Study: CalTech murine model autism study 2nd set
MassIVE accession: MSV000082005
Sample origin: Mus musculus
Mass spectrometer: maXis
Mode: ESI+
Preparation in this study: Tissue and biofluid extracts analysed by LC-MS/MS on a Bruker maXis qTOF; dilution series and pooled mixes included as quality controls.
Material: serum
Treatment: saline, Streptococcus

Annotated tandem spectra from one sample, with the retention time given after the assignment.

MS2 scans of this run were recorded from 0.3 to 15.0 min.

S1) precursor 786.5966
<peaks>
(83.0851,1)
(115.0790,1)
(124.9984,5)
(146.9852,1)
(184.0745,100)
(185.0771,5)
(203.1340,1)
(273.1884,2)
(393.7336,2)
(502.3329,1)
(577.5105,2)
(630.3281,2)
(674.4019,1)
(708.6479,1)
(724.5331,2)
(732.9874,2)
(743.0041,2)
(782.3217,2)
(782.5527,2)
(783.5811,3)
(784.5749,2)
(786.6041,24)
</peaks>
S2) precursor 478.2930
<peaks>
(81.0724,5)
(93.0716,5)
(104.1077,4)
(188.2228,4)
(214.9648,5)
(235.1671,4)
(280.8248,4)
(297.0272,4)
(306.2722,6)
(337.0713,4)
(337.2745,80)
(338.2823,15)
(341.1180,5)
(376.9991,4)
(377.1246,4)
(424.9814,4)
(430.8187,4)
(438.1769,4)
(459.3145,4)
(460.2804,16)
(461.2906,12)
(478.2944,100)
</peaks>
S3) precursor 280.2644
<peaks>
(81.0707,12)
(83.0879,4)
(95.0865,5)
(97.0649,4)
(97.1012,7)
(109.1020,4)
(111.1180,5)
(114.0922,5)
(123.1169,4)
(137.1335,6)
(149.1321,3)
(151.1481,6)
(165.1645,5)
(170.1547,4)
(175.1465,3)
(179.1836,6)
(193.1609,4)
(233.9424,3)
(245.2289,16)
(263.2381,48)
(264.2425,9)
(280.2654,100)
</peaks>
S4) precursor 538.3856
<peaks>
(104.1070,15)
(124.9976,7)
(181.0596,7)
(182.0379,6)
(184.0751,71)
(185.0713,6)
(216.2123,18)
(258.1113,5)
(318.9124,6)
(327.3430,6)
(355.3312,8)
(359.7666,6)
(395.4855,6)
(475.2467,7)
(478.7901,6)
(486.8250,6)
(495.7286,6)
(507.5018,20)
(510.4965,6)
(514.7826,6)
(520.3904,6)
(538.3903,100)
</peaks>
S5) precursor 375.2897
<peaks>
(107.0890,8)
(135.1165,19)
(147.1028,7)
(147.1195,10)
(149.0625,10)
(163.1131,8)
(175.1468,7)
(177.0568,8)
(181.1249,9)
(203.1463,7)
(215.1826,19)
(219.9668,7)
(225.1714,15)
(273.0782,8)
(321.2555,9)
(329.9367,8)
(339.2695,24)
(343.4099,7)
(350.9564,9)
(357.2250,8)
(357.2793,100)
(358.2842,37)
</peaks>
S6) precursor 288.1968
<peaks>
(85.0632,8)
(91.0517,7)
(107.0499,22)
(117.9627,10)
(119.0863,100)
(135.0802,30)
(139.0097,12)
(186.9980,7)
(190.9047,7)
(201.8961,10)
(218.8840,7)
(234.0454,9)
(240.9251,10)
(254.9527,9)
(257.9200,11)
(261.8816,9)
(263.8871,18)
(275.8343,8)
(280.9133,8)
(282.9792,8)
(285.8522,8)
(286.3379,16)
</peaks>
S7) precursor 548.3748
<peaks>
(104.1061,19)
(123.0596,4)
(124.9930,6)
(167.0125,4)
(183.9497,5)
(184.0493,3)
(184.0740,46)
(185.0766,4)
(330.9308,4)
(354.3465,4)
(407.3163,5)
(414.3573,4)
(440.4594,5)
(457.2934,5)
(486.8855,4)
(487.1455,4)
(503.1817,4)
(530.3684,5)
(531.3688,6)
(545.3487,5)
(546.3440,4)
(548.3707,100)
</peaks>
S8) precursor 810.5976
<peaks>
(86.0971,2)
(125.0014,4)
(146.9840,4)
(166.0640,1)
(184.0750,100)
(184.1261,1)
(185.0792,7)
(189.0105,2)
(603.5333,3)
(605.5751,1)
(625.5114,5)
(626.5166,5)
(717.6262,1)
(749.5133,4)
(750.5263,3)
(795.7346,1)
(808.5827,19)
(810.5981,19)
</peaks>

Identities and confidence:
S1 (786.5966): Ion formula C44H85NO8P+; adduct and structure open. RT 8.5 min.
Annotated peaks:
- m/z 786.6041 C44H85NO8P+ precursor
- m/z 184.0745 C5H15NO4P+
S2 (478.2930): Level 3: LPE 18:2 | C23H44NO7P | [M+H]+. RT 3.8 min.
Annotated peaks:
- m/z 478.2944 C23H45NO7P+ precursor
- m/z 460.2804 C23H43NO6P+
- m/z 338.2823 C17H41NO3P+
- m/z 337.2745 C21H37O3+
S3 (280.2644): Ion formula C18H34NO+; adduct and structure open. RT 5.6 min.
Annotated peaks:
- m/z 280.2654 C18H34NO+ precursor
- m/z 263.2381 C18H31O+
- m/z 170.1547 C10H20NO+
- m/z 165.1645 C12H21+
- m/z 151.1481 C11H19+
- m/z 149.1321 C11H17+
- m/z 137.1335 C10H17+
- m/z 123.1169 C9H15+
- m/z 114.0922 C6H12NO+
- m/z 111.1180 C8H15+
- m/z 109.1020 C8H13+
- m/z 97.1012 C7H13+
- m/z 97.0649 C6H9O+
- m/z 95.0865 C7H11+
- m/z 81.0707 C6H9+
S4 (538.3856): Level 3: LPC 19:0 | C27H56NO7P | [M+H]+. RT 5.7 min.
Annotated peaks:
- m/z 538.3903 C27H57NO7P+ precursor
- m/z 104.1070 C5H14NO+
S5 (375.2897): Ion formula C24H39O3+; adduct and structure open. Class: Steroids and steroid derivatives. RT 3.5 min.
Annotated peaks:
- m/z 357.2793 C24H37O2+
- m/z 339.2695 C24H35O+
- m/z 163.1131 C11H15O+
- m/z 147.1028 C7H15O3+
- m/z 135.1165 C10H15+
S6 (288.1968): Ion formula C18H26NO2+; adduct and structure open. RT 5.9 min.
Annotated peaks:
- m/z 135.0802 C9H11O+
- m/z 119.0863 C9H11+
- m/z 107.0499 C7H7O+
S7 (548.3748): lysophosphatidylcholine; LPC 20:2; C28H54NO7P; [M+H]+. RT 4.7 min.
Annotated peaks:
- m/z 548.3707 C28H55NO7P+ precursor
- m/z 457.2934 C24H44NO5P+•
- m/z 414.3573 C24H48NO4+
- m/z 407.3163 C25H43O4+
- m/z 184.0740 C5H15NO4P+
- m/z 104.1061 C5H14NO+
S8 (810.5976): Ion C46H85NO8P+, likely [M+H]+ of C46H84NO8P; structure open. Class: Glycerophospholipids. RT 9.5 min.
Annotated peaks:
- m/z 810.5981 C46H85NO8P+ precursor
- m/z 146.9840 C4H4O4P+
